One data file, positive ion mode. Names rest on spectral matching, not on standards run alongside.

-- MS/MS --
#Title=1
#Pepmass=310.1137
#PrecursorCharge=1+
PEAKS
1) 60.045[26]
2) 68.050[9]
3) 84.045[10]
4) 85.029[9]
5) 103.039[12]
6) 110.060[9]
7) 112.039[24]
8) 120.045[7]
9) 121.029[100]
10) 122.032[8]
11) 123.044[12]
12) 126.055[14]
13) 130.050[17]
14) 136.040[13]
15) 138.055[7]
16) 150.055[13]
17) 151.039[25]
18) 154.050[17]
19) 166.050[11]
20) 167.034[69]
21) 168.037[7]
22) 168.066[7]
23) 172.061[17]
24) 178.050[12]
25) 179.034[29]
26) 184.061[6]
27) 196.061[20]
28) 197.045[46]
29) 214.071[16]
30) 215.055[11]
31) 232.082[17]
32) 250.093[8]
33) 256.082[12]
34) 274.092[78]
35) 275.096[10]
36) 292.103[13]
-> Level 2: N-acetylneuraminate | C11H19NO9 | [M+H]+ | OC1CC(O)(C(=O)O)OC(C(O)C(O)CO)C1N=C(C)O Could also be Aceneuramic acid (CC(=O)NC(C(O)CC(=O)C(=O)O)C(O)C(O)C(O)CO). Belongs to Organic oxygen compounds > Organooxygen compounds. Retention time: 0.3 min.
Assigned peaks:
- 60.045 = C2H6NO+
- 68.050 = C4H6N+
- 84.045 = C4H6NO+
- 85.029 = C4H5O2+
- 103.039 = C4H7O3+
- 110.060 = C6H8NO+
- 112.039 = C5H6NO2+ (C6H14O7 lost)
- 120.045 = C7H6NO+ (C4H14O8 lost)
- 121.029 = C7H5O2+ (C4H15NO7 lost)
- 123.044 = C7H7O2+ (C4H13NO7 lost)
- 126.055 = C6H8NO2+ (C5H12O7 lost)
- 130.050 = C5H8NO3+ (C6H12O6 lost)
- 136.040 = C7H6NO2+ (C4H14O7 lost)
- 138.055 = C7H8NO2+ (C4H12O7 lost)
- 150.055 = C8H8NO2+ (C3H12O7 lost)
- 151.039 = C8H7O3+ (C3H13NO6 lost)
- 154.050 = C7H8NO3+ (C4H12O6 lost)
- 166.050 = C8H8NO3+ (C3H12O6 lost)
- 167.034 = C8H7O4+ (C3H13NO5 lost)
- 168.066 = C8H10NO3+ (C3H10O6 lost)
- 172.061 = C7H10NO4+ (C4H10O5 lost)
- 178.050 = C9H8NO3+ (C2H12O6 lost)
- 179.034 = C9H7O4+ (C2H13NO5 lost)
- 184.061 = C8H10NO4+ (C3H10O5 lost)
- 196.061 = C9H10NO4+ (C2H10O5 lost)
- 197.045 = C9H9O5+ (C2H11NO4 lost)
- 214.071 = C9H12NO5+ (C2H8O4 lost)
- 215.055 = C9H11O6+ (C2H9NO3 lost)
- 232.082 = C9H14NO6+ (C2H6O3 lost)
- 250.093 = C9H16NO7+ (C2H4O2 lost)
- 256.082 = C11H14NO6+ (3 H2O lost)
- 274.092 = C11H16NO7+ (2 H2O lost)
- 292.103 = C11H18NO8+ (H2O lost)

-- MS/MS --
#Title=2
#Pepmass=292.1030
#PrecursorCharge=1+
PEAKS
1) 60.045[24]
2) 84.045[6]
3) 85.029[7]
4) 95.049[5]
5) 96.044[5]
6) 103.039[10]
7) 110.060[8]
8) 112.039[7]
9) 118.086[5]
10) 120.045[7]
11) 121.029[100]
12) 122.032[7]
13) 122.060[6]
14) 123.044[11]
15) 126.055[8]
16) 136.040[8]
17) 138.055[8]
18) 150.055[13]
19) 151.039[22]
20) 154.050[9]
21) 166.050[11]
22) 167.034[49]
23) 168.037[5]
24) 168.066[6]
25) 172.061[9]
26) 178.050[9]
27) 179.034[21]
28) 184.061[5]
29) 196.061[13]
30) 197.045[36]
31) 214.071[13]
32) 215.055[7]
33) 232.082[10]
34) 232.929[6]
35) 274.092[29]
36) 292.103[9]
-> Composition C11H18NO8+; not identified further. Class: Organooxygen compounds. Confidence 1.00. Retention time: 0.3 min.
Assigned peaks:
- 60.045 = C2H6NO+
- 84.045 = C4H6NO+
- 85.029 = C4H5O2+
- 95.049 = C6H7O+ (C5H11NO7 lost)
- 96.044 = C5H6NO+ (C6H12O7 lost)
- 103.039 = C4H7O3+ (C7H11NO5 lost)
- 110.060 = C6H8NO+ (C5H10O7 lost)
- 112.039 = C5H6NO2+ (C6H12O6 lost)
- 118.086 = C5H12NO2+ (C6H6O6 lost)
- 120.045 = C7H6NO+ (C4H12O7 lost)
- 121.029 = C7H5O2+ (C4H13NO6 lost)
- 122.060 = C7H8NO+ (C4H10O7 lost)
- 123.044 = C7H7O2+ (C4H11NO6 lost)
- 126.055 = C6H8NO2+ (C5H10O6 lost)
- 136.040 = C7H6NO2+ (C4H12O6 lost)
- 138.055 = C7H8NO2+ (C4H10O6 lost)
- 150.055 = C8H8NO2+ (C3H10O6 lost)
- 151.039 = C8H7O3+ (C3H11NO5 lost)
- 154.050 = C7H8NO3+ (C4H10O5 lost)
- 166.050 = C8H8NO3+ (C3H10O5 lost)
- 167.034 = C8H7O4+ (C3H11NO4 lost)
- 168.066 = C8H10NO3+ (C3H8O5 lost)
- 172.061 = C7H10NO4+ (C4H8O4 lost)
- 178.050 = C9H8NO3+ (C2H10O5 lost)
- 179.034 = C9H7O4+ (C2H11NO4 lost)
- 184.061 = C8H10NO4+ (C3H8O4 lost)
- 196.061 = C9H10NO4+ (C2H8O4 lost)
- 197.045 = C9H9O5+ (C2H9NO3 lost)
- 214.071 = C9H12NO5+ (C2H6O3 lost)
- 215.055 = C9H11O6+ (C2H7NO2 lost)
- 232.082 = C9H14NO6+ (C2H4O2 lost)
- 274.092 = C11H16NO7+ (H2O lost)
- 292.103 = C11H18NO8+ (precursor)

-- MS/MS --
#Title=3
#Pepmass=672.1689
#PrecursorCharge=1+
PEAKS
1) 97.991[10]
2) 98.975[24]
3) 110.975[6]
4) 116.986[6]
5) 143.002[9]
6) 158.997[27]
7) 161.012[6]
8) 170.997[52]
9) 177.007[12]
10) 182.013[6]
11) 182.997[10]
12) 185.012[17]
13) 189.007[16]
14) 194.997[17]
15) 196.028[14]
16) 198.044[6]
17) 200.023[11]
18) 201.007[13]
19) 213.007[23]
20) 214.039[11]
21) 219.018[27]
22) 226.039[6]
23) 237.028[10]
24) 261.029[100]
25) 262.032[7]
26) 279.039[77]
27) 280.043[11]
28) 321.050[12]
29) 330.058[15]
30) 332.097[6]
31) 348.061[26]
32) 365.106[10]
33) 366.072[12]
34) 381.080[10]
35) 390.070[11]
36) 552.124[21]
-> Unknown. Retention time: 0.3 min.

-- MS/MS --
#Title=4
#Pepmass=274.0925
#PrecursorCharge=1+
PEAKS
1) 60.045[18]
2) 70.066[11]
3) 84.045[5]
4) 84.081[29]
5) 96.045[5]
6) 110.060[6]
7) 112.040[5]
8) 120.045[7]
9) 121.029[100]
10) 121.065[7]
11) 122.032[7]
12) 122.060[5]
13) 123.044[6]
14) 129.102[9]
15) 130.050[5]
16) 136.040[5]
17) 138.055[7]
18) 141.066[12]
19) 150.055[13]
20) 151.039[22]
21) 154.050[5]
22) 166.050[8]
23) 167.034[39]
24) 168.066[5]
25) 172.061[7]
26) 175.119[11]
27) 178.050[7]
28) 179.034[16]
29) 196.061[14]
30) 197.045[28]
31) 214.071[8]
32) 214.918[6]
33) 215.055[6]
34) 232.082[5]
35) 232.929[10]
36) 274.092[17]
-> Composition C11H16NO7+; not identified further. Confidence 0.99. May be an in-source fragment of scan 1. Retention time: 0.3 min.
Assigned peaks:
- 60.045 = C2H6NO+
- 70.066 = C4H8N+
- 84.045 = C4H6NO+ (C7H10O6 lost)
- 84.081 = C5H10N+ (C6H6O7 lost)
- 96.045 = C5H6NO+ (C6H10O6 lost)
- 110.060 = C6H8NO+ (C5H8O6 lost)
- 112.040 = C5H6NO2+ (C6H10O5 lost)
- 120.045 = C7H6NO+ (C4H10O6 lost)
- 121.029 = C7H5O2+ (C4H11NO5 lost)
- 121.065 = C8H9O+ (C3H7NO6 lost)
- 122.060 = C7H8NO+ (C4H8O6 lost)
- 123.044 = C7H7O2+ (C4H9NO5 lost)
- 130.050 = C5H8NO3+ (C6H8O4 lost)
- 136.040 = C7H6NO2+ (C4H10O5 lost)
- 138.055 = C7H8NO2+ (C4H8O5 lost)
- 150.055 = C8H8NO2+ (C3H8O5 lost)
- 151.039 = C8H7O3+ (C3H9NO4 lost)
- 154.050 = C7H8NO3+ (C4H8O4 lost)
- 166.050 = C8H8NO3+ (C3H8O4 lost)
- 167.034 = C8H7O4+ (C3H9NO3 lost)
- 168.066 = C8H10NO3+ (C3H6O4 lost)
- 172.061 = C7H10NO4+ (C4H6O3 lost)
- 178.050 = C9H8NO3+ (C2H8O4 lost)
- 179.034 = C9H7O4+ (C2H9NO3 lost)
- 196.061 = C9H10NO4+ (C2H6O3 lost)
- 197.045 = C9H9O5+ (C2H7NO2 lost)
- 214.071 = C9H12NO5+ (C2H4O2 lost)
- 215.055 = C9H11O6+ (C2H5NO lost)
- 232.082 = C9H14NO6+ (C2H2O lost)
- 274.092 = C11H16NO7+ (precursor)

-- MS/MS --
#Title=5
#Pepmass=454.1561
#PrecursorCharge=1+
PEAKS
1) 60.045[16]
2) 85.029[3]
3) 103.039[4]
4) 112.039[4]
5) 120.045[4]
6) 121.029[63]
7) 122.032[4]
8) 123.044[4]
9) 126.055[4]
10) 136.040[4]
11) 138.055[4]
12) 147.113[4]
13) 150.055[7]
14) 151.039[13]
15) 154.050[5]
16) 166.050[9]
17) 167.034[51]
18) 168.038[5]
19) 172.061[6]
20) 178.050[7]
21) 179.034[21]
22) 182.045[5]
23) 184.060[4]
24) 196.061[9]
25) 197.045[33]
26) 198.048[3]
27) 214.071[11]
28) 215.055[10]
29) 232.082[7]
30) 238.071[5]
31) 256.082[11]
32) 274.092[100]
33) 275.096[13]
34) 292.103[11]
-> Composition C17H28NO13+; not identified further. Class: Organooxygen compounds. Confidence 0.92. Retention time: 0.3 min.
Assigned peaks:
- 60.045 = C2H6NO+
- 103.039 = C4H7O3+
- 112.039 = C5H6NO2+
- 121.029 = C7H5O2+
- 123.044 = C7H7O2+
- 138.055 = C7H8NO2+
- 150.055 = C8H8NO2+
- 151.039 = C8H7O3+
- 154.050 = C7H8NO3+
- 166.050 = C8H8NO3+
- 167.034 = C8H7O4+
- 172.061 = C7H10NO4+
- 178.050 = C9H8NO3+
- 179.034 = C9H7O4+
- 182.045 = C8H8NO4+
- 184.060 = C8H10NO4+
- 196.061 = C9H10NO4+
- 197.045 = C9H9O5+
- 214.071 = C9H12NO5+
- 215.055 = C9H11O6+
- 232.082 = C9H14NO6+
- 238.071 = C11H12NO5+
- 256.082 = C11H14NO6+ (C6H14O7 lost)
- 274.092 = C11H16NO7+ (C6H12O6 lost)
- 292.103 = C11H18NO8+ (C6H10O5 lost)

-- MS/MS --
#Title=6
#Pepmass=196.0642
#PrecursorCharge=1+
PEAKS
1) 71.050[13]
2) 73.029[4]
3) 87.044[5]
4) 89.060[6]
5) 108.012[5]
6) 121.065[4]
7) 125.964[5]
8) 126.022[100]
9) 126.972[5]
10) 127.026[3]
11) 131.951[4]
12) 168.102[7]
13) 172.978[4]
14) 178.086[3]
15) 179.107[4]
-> Ion C6H14NO4S+, likely [M+H]+ of C6H13NO4S; structure open. Confidence 0.90. Retention time: 0.4 min.
Structure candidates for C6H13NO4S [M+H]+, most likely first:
- 2-(butanoylamino)ethanesulfonic acid, CCCC(=O)NCCS(=O)(=O)O (in silico) (0.21)
- none of these (0.79)
Assigned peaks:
- 71.050 = C4H7O+ (C2H7NO3S lost)
- 87.044 = C4H7O2+ (C2H7NO2S lost)
- 89.060 = C4H9O2+ (C2H5NO2S lost)
- 108.012 = C2H6NO2S+ (C4H8O2 lost)
- 126.022 = C2H8NO3S+ (C4H6O lost)

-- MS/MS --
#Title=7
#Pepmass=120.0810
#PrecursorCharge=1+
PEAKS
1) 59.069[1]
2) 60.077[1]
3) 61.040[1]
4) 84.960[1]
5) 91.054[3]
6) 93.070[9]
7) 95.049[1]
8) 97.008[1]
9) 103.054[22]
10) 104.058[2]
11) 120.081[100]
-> Composition C8H10N+; not identified further. Confidence 1.00. Retention time: 0.5 min.
Assigned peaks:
- 91.054 = C7H7+ (CH3N lost)
- 93.070 = C7H9+ (HCN lost)
- 103.054 = C8H7+ (NH3 lost)
- 120.081 = C8H10N+ (precursor)

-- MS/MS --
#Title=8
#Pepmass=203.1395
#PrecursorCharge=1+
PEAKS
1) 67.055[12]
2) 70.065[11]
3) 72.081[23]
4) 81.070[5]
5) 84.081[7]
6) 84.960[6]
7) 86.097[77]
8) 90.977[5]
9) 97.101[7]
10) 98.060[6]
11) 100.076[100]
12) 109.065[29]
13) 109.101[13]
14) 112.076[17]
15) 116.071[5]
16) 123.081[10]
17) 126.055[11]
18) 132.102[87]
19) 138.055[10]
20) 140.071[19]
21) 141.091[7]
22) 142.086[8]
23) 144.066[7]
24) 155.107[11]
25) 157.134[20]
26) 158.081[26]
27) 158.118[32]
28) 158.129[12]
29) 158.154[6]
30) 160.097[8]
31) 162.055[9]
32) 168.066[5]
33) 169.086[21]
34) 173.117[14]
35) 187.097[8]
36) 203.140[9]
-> Ion C9H19N2O3+, likely [M+H]+ of C9H18N2O3; structure open. Class: Carboxylic acids and derivatives. Confidence 0.92. Retention time: 0.5 min.
Structure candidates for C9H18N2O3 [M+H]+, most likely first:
- Ala-Leu, CC(C)CC(NC(=O)C(C)N)C(=O)O (0.11)
- Ala-Ile, CCC(C)C(NC(=O)C(C)N)C(=O)O (0.08)
- none of these (0.81)
Assigned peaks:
- 67.055 = C5H7+ (C4H12N2O3 lost)
- 70.065 = C4H8N+ (C5H11NO3 lost)
- 72.081 = C4H10N+ (C5H9NO3 lost)
- 81.070 = C6H9+ (C3H10N2O3 lost)
- 84.081 = C5H10N+ (C4H9NO3 lost)
- 86.097 = C5H12N+ (C4H7NO3 lost)
- 97.101 = C7H13+ (C2H6N2O3 lost)
- 98.060 = C5H8NO+ (C4H11NO2 lost)
- 100.076 = C5H10NO+ (C4H9NO2 lost)
- 109.065 = C7H9O+ (C2H10N2O2 lost)
- 109.101 = C8H13+ (CH6N2O3 lost)
- 112.076 = C6H10NO+ (C3H9NO2 lost)
- 116.071 = C5H10NO2+ (C4H9NO lost)
- 123.081 = C8H11O+ (CH8N2O2 lost)
- 126.055 = C6H8NO2+ (C3H11NO lost)
- 132.102 = C6H14NO2+ (C3H5NO lost)
- 140.071 = C7H10NO2+ (C2H9NO lost)
- 141.091 = C8H13O2+ (CH6N2O lost)
- 142.086 = C7H12NO2+ (C2H7NO lost)
- 144.066 = C6H10NO3+ (C3H9N lost)
- 157.134 = C8H17N2O+ (CH2O2 lost)
- 158.081 = C7H12NO3+ (C2H7N lost)
- 158.118 = C8H16NO2+ (CH3NO lost)
- 160.097 = C7H14NO3+ (C2H5N lost)
- 203.140 = C9H19N2O3+ (precursor)

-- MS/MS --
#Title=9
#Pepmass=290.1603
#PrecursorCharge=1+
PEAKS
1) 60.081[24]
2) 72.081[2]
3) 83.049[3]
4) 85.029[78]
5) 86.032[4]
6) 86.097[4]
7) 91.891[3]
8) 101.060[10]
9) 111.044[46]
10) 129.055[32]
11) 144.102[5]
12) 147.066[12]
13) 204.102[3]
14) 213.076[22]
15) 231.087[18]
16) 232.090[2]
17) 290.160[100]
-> CAR 6:1;O2, C13H23NO6, [M+H]+ (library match). Compound class: acylcarnitine. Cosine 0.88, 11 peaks. Retention time: 0.5 min.
Assigned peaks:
- 60.081 = C3H10N+
- 83.049 = C5H7O+
- 85.029 = C4H5O2+
- 101.060 = C5H9O2+ (C8H15NO4 lost)
- 111.044 = C6H7O2+ (C7H17NO4 lost)
- 129.055 = C6H9O3+ (C7H15NO3 lost)
- 144.102 = C7H14NO2+ (C6H10O4 lost)
- 213.076 = C10H13O5+ (C3H11NO lost)
- 231.087 = C10H15O6+ (C3H9N lost)
- 290.160 = C13H24NO6+ (precursor)

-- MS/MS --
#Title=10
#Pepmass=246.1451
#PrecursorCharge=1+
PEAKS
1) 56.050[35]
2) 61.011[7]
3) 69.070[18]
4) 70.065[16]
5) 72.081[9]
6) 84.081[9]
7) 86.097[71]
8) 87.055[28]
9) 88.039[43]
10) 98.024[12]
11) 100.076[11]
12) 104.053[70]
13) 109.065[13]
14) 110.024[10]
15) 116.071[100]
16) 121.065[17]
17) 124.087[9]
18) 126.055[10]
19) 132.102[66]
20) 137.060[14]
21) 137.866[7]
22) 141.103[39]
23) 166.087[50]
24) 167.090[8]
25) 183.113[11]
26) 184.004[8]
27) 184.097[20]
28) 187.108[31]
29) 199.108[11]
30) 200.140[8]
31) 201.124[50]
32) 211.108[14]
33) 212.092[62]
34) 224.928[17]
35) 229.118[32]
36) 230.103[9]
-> Ion C10H20N3O4+, likely [M+H]+ of C10H19N3O4; structure open. Class: Carboxylic acids and derivatives. Confidence 0.97. Retention time: 0.6 min.
Structure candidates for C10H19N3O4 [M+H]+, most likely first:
- Asparaginyl-Isoleucine, CCC(C)C(NC(=O)C(N)CC(N)=O)C(=O)O (0.07)
- Asn-Leu, CC(C)CC(NC(=O)C(N)CC(N)=O)C(=O)O (0.05)
- none of these (0.88)
Assigned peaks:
- 56.050 = C3H6N+ (C7H14N2O4 lost)
- 69.070 = C5H9+ (C5H11N3O4 lost)
- 70.065 = C4H8N+ (C6H12N2O4 lost)
- 72.081 = C4H10N+ (C6H10N2O4 lost)
- 84.081 = C5H10N+ (C5H10N2O4 lost)
- 86.097 = C5H12N+ (C5H8N2O4 lost)
- 87.055 = C3H7N2O+ (C7H13NO3 lost)
- 88.039 = C3H6NO2+ (C7H14N2O2 lost)
- 98.024 = C4H4NO2+ (C6H16N2O2 lost)
- 100.076 = C5H10NO+ (C5H10N2O3 lost)
- 109.065 = C7H9O+ (C3H11N3O3 lost)
- 110.024 = C5H4NO2+ (C5H16N2O2 lost)
- 116.071 = C5H10NO2+ (C5H10N2O2 lost)
- 121.065 = C8H9O+ (C2H11N3O3 lost)
- 124.087 = C6H10N3+ (C4H10O4 lost)
- 126.055 = C6H8NO2+ (C4H12N2O2 lost)
- 132.102 = C6H14NO2+ (C4H6N2O2 lost)
- 137.060 = C8H9O2+ (C2H11N3O2 lost)
- 141.103 = C7H13N2O+ (C3H7NO3 lost)
- 166.087 = C9H12NO2+ (CH8N2O2 lost)
- 183.113 = C9H15N2O2+ (CH5NO2 lost)
- 184.097 = C9H14NO3+ (CH6N2O lost)
- 187.108 = C8H15N2O3+ (C2H5NO lost)
- 199.108 = C9H15N2O3+ (CH5NO lost)
- 200.140 = C9H18N3O2+ (CH2O2 lost)
- 201.124 = C9H17N2O3+ (CH3NO lost)
- 211.108 = C10H15N2O3+ (H2O + NH3 lost)
- 229.118 = C10H17N2O4+ (NH3 lost)

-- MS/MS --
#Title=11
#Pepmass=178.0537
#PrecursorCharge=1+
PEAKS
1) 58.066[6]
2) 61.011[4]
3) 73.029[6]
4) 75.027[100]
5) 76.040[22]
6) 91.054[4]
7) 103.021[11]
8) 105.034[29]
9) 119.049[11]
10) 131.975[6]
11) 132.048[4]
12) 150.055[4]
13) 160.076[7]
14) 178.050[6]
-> Ion C6H12NO3S+, likely [M+H]+ of C6H11NO3S; structure open. Class: Carboxylic acids and derivatives. Confidence 0.94. Retention time: 0.6 min.
Structure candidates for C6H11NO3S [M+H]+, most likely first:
- 2-(3-methylsulfanylpropanoylamino)acetic acid, CSCCC(=O)NCC(=O)O (in silico) (0.20)
- none of these (0.80)
Assigned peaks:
- 58.066 = C3H8N+ (C3H4O3S lost)
- 73.029 = C3H5O2+ (C3H7NOS lost)
- 75.027 = C3H7S+ (C3H5NO3 lost)
- 76.040 = C2H6NO2+ (C4H6OS lost)
- 103.021 = C4H7OS+ (C2H5NO2 lost)

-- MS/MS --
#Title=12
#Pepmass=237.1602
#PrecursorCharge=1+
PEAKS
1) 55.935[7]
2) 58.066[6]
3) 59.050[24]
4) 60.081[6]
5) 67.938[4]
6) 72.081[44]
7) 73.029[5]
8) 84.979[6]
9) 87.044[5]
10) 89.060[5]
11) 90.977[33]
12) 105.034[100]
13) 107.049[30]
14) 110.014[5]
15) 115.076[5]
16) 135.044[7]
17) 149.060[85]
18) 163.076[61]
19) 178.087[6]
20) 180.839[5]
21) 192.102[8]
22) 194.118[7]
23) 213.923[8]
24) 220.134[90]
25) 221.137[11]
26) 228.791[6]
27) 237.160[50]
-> Ion C13H21N2O2+, likely [M+H]+ of C13H20N2O2; structure open. Confidence 0.81. Retention time: 0.6 min.
Structure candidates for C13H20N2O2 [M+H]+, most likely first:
- N-(4-aminobutyl)-3-(4-hydroxyphenyl)propanimidic acid, NCCCCNC(=O)CCc1ccc(O)cc1 (0.19)
- N-(4-aminobutyl)-3-(2-hydroxyphenyl)propanamide, NCCCCNC(=O)CCc1ccccc1O (0.07)
- none of these (0.74)
Assigned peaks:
- 58.066 = C3H8N+ (C10H13NO2 lost)
- 59.050 = C3H7O+ (C10H14N2O lost)
- 60.081 = C3H10N+ (C10H11NO2 lost)
- 72.081 = C4H10N+ (C9H11NO2 lost)
- 73.029 = C3H5O2+ (C10H16N2 lost)
- 87.044 = C4H7O2+ (C9H14N2 lost)
- 105.034 = C7H5O+ (C6H16N2O lost)
- 107.049 = C7H7O+ (C6H14N2O lost)
- 115.076 = C6H11O2+ (C7H10N2 lost)
- 135.044 = C8H7O2+ (C5H14N2 lost)
- 149.060 = C9H9O2+ (C4H12N2 lost)
- 163.076 = C10H11O2+ (C3H10N2 lost)
- 178.087 = C10H12NO2+ (C3H9N lost)
- 192.102 = C11H14NO2+ (C2H7N lost)
- 194.118 = C11H16NO2+ (C2H5N lost)
- 220.134 = C13H18NO2+ (NH3 lost)
- 237.160 = C13H21N2O2+ (precursor)

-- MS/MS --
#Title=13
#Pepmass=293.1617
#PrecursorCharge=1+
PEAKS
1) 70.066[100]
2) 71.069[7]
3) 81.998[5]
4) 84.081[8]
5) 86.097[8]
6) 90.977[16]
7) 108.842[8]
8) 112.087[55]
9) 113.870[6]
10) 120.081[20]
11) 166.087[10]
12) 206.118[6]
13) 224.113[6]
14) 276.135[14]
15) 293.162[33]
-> Tentative composition C14H21N4O3+. Confidence 0.58. Retention time: 0.9 min.
Assigned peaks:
- 70.066 = C4H8N+
- 84.081 = C5H10N+
- 86.097 = C5H12N+
- 112.087 = C5H10N3+ (C9H11NO3 lost)
- 120.081 = C8H10N+ (C6H11N3O3 lost)
- 166.087 = C9H12NO2+ (C5H9N3O lost)
- 206.118 = C12H16NO2+ (C2H5N3O lost)
- 276.135 = C14H18N3O3+ (NH3 lost)
- 293.162 = C14H21N4O3+ (precursor)

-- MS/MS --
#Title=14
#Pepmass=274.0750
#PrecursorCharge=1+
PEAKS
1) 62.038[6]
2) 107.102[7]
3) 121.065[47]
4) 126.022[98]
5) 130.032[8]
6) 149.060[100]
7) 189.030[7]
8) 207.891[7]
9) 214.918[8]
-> Ion C11H16NO5S+, likely [M+H]+ of C11H15NO5S; structure open. Confidence 0.97. Retention time: 1.1 min.
Structure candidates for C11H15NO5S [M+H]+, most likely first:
- O=C(CCc1cccc(O)c1)NCCS(=O)(=O)O (in silico) (0.19)
- none of these (0.81)
Assigned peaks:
- 121.065 = C8H9O+ (C3H7NO4S lost)
- 126.022 = C2H8NO3S+ (C9H8O2 lost)
- 130.032 = C5H8NOS+ (C6H8O4 lost)
- 149.060 = C9H9O2+ (C2H7NO3S lost)

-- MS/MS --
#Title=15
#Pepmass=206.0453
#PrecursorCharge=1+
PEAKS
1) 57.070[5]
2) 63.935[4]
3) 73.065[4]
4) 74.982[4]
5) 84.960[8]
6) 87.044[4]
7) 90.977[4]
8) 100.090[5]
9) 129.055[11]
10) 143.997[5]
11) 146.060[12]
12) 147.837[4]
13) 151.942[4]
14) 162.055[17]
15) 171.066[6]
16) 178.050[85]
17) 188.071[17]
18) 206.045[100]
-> Ion C10H8NO4+, likely [M+H]+ of C10H7NO4; structure open. Class: Quinolines and derivatives. Confidence 0.94. Retention time: 1.2 min.
Structure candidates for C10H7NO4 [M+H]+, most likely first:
- xanthurenic acid, O=C(O)c1cc(O)c2cccc(O)c2n1 (0.20)
- 6-hydroxykynurenic acid, O=C(O)c1cc(=O)c2cc(O)ccc2[nH]1 (0.04)
- none of these (0.76)
Assigned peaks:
- 162.055 = C9H8NO2+ (CO2 lost)
- 178.050 = C9H8NO3+ (CO lost)
- 206.045 = C10H8NO4+ (precursor)

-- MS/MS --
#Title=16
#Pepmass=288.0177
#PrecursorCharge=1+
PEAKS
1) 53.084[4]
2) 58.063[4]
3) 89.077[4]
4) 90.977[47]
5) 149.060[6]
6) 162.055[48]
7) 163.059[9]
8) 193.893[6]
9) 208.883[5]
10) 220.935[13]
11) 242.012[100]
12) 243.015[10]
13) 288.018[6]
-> Ion C10H10NO7S+, likely [M+H]+ of C10H9NO7S; structure open. Confidence 0.95. Retention time: 1.2 min.
Structure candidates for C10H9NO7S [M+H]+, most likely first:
- O=C(O)CC1C(=O)Nc2ccc(OS(=O)(=O)O)cc21 (in silico) (0.11)
- none of these (0.89)
Assigned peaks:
- 149.060 = C9H9O2+ (CHNO5S lost)
- 162.055 = C9H8NO2+ (CH2O5S lost)
- 242.012 = C9H8NO5S+ (CH2O2 lost)
- 288.018 = C10H10NO7S+ (precursor)

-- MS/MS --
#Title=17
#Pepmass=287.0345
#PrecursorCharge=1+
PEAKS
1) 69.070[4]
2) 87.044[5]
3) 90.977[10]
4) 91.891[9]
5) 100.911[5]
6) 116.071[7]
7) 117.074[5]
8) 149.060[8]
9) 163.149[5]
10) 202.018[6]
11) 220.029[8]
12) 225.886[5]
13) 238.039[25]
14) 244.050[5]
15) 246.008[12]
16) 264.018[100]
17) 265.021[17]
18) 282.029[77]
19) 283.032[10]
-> Unknown. Retention time: 1.8 min.

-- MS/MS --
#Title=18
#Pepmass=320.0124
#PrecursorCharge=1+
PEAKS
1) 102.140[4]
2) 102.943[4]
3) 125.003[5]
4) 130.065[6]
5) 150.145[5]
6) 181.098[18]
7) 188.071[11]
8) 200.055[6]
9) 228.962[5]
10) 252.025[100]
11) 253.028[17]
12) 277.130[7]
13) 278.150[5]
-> No confident match or formula. Retention time: 1.8 min.

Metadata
Source: Mus musculus
Mass spectrometer: Q Exactive
Material: feces
Method: C18 positive mode DDA Q Exactive
Project: Maternal Infant Mouse Antibiotics
Accession: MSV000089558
